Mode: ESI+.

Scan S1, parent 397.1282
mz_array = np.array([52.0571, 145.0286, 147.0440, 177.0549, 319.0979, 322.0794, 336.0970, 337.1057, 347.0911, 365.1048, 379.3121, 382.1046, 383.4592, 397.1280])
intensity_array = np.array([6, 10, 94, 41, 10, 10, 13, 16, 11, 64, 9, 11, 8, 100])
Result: Composition C22H21O7+; not identified further. (p = 0.95). Retention time: 323 s.
Fragment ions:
m/z 145.0286 C9H5O2+
m/z 147.0440 C9H7O2+
m/z 177.0549 C10H9O3+
m/z 319.0979 C20H15O4+ (loss of C2H6O3)
m/z 337.1057 C20H17O5+ (loss of C2H4O2)
m/z 347.0911 C21H15O5+ (loss of CH6O2)
m/z 382.1046 C21H18O7+•
m/z 397.1280 C22H21O7+ precursor

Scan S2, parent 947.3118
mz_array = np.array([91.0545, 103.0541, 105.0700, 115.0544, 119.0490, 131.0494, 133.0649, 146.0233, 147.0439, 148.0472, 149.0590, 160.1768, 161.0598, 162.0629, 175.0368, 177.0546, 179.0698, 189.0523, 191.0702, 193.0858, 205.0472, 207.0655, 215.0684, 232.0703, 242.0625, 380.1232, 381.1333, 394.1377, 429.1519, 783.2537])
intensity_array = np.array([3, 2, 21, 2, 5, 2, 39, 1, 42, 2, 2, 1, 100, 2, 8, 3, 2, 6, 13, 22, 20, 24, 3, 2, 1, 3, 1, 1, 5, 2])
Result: No confident match or formula. Retention time: 325 s.

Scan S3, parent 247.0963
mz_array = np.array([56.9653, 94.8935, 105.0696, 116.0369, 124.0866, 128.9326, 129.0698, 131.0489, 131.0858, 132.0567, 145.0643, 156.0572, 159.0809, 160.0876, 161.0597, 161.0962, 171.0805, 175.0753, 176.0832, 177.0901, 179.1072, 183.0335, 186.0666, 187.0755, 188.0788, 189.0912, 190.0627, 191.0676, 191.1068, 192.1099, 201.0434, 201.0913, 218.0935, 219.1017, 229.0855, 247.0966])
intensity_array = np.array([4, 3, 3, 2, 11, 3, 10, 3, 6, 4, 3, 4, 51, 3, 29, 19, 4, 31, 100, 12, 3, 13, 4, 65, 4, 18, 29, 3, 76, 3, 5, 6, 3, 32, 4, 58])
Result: Composition C14H15O4+; not identified further. (p = 0.99). Retention time: 331 s.
Fragment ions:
m/z 129.0698 C10H9+
m/z 131.0858 C10H11+
m/z 159.0809 C11H11O+ (loss of C3H4O3)
m/z 161.0597 C10H9O2+ (loss of C4H6O2)
m/z 161.0962 C11H13O+ (loss of C3H2O3)
m/z 175.0753 C11H11O2+ (loss of C3H4O2)
m/z 176.0832 C11H12O2+•
m/z 177.0901 C11H13O2+ (loss of C3H2O2)
m/z 187.0755 C12H11O2+ (loss of C2H4O2)
m/z 189.0912 C12H13O2+ (loss of C2H2O2)
m/z 190.0627 C11H10O3+•
m/z 191.1068 C12H15O2+ (loss of C2O2)
m/z 201.0913 C13H13O2+ (loss of CH2O2)
m/z 219.1017 C13H15O3+ (loss of CO)
m/z 229.0855 C14H13O3+ (loss of H2O)
m/z 247.0966 C14H15O4+ precursor

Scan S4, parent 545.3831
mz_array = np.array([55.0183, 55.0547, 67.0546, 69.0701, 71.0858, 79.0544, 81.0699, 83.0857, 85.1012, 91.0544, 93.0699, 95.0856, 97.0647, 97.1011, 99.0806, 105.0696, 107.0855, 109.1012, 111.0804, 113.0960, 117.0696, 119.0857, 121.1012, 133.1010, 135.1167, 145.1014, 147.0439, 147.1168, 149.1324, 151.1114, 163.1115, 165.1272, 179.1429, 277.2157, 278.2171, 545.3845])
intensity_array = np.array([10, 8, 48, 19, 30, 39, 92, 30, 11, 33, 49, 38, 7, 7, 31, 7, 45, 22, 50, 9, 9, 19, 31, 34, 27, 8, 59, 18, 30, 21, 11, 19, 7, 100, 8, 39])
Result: Composition C33H53O6+; not identified further. (p = 0.91). Retention time: 336 s.
Fragment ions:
m/z 55.0183 C3H3O+
m/z 55.0547 C4H7+
m/z 67.0546 C5H7+
m/z 69.0701 C5H9+
m/z 71.0858 C5H11+
m/z 79.0544 C6H7+
m/z 81.0699 C6H9+
m/z 83.0857 C6H11+
m/z 85.1012 C6H13+
m/z 91.0544 C7H7+
m/z 93.0699 C7H9+
m/z 95.0856 C7H11+
m/z 97.0647 C6H9O+
m/z 97.1011 C7H13+
m/z 99.0806 C6H11O+
m/z 105.0696 C8H9+
m/z 107.0855 C8H11+
m/z 109.1012 C8H13+
m/z 111.0804 C7H11O+
m/z 113.0960 C7H13O+
m/z 117.0696 C9H9+
m/z 119.0857 C9H11+
m/z 121.1012 C9H13+
m/z 133.1010 C10H13+
m/z 135.1167 C10H15+
m/z 145.1014 C11H13+
m/z 147.0439 C9H7O2+
m/z 147.1168 C11H15+
m/z 149.1324 C11H17+
m/z 151.1114 C10H15O+
m/z 163.1115 C11H15O+
m/z 165.1272 C11H17O+
m/z 179.1429 C12H19O+
m/z 277.2157 C18H29O2+
m/z 545.3845 C33H53O6+ precursor

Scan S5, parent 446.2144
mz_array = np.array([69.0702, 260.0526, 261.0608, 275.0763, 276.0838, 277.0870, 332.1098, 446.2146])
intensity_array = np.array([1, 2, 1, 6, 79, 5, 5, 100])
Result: No confident match or formula. Retention time: 336 s.

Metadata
Source given for the study: C57BL/6N
Mass spectrometer: Q Exactive
Preparation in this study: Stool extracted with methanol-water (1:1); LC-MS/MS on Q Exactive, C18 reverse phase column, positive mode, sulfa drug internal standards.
Sample metadata: time: pre sleep deprivation; material: rodent bedding; latitude and longitude as deposited: 42.06 N, 87.67 W; extract: methanol-water (1:1); method: C18 reverse phase, positive mode, Q Exactive
Dataset: ONR Primary - Stool
MassIVE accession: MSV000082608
